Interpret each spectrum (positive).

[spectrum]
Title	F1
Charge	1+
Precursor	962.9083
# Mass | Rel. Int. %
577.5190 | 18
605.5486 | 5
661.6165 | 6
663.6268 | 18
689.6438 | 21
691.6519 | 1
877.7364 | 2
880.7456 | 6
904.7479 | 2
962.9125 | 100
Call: Level 3: TG 58:1 | C61H116O6 | [M+NH4]+. Only the total of carbons and double bonds is known. Elutes at 11.6 min.
Peaks:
- 577.5190 C37H69O4+
- 605.5486 C39H73O4+
- 663.6268 C43H83O4+
- 689.6438 C45H85O4+
- 962.9125 C61H120NO6+ precursor

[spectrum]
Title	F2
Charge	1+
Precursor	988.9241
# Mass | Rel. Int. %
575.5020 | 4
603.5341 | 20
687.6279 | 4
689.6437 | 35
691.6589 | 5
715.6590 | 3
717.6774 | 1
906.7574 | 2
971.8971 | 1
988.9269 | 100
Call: Lipid: TG 60:2 (C63H118O6, [M+NH4]+). Only the total of carbons and double bonds is known. Elutes at 11.6 min.
Peaks:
- 575.5020 C37H67O4+
- 603.5341 C39H71O4+
- 687.6279 C45H83O4+
- 689.6437 C45H85O4+
- 691.6589 C45H87O4+
- 715.6590 C47H87O4+
- 971.8971 C63H119O6+
- 988.9269 C63H122NO6+ precursor

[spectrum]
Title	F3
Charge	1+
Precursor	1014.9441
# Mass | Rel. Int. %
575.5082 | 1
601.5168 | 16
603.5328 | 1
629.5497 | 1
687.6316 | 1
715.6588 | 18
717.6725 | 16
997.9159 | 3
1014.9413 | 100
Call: [M+NH4]+ of TG 62:3, C65H120O6 (rule-based lipid annotation). Elutes at 11.7 min.
Peaks:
- 601.5168 C39H69O4+
- 603.5328 C39H71O4+
- 629.5497 C41H73O4+
- 715.6588 C47H87O4+
- 717.6725 C47H89O4+
- 997.9159 C65H121O6+
- 1014.9413 C65H124NO6+ precursor

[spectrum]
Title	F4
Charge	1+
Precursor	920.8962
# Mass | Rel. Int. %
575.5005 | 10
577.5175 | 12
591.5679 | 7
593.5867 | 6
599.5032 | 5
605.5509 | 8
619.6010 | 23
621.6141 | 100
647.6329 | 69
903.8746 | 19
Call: Ion formula probably C59H118NO5+. Elutes at 11.8 min.
Peaks:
- 591.5679 C39H75O3+
- 593.5867 C39H77O3+
- 619.6010 C41H79O3+
- 621.6141 C41H81O3+
- 647.6329 C43H83O3+
- 903.8746 C59H115O5+

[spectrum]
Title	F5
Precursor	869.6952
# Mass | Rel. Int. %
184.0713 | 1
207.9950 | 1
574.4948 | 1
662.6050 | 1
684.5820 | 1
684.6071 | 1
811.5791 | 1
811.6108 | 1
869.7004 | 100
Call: No annotation. Elutes at 12.0 min.

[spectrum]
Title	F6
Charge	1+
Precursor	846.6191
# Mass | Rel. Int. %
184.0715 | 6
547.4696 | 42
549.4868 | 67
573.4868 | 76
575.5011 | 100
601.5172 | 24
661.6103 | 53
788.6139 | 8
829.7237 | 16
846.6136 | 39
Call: Lipid: PS 40:1 (C46H88NO10P, [M+H]+). Only the total of carbons and double bonds is known. Elutes at 12.1 min.
Peaks:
- 547.4696 C35H63O4+
- 549.4868 C35H65O4+
- 573.4868 C37H65O4+
- 575.5011 C37H67O4+
- 601.5172 C39H69O4+
- 661.6103 C43H81O4+
- 788.6139 C44H87NO8P+
- 846.6136 C46H89NO10P+ precursor

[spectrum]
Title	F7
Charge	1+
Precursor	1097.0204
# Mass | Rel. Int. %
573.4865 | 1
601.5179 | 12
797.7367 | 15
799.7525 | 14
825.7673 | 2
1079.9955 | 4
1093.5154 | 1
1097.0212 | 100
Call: Likely formula C71H130O6 ([M+NH4]+, ion C71H134NO6+). Elutes at 12.3 min.
Peaks:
- 797.7367 C53H97O4+
- 799.7525 C53H99O4+
- 825.7673 C55H101O4+
- 1079.9955 C71H131O6+
- 1097.0212 C71H134NO6+ precursor

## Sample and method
Species: Mus musculus
This injection: time: 24 weeks of age; strain: C57BL/6; treatment: high-fat diet; material: sciatic nerve
Project: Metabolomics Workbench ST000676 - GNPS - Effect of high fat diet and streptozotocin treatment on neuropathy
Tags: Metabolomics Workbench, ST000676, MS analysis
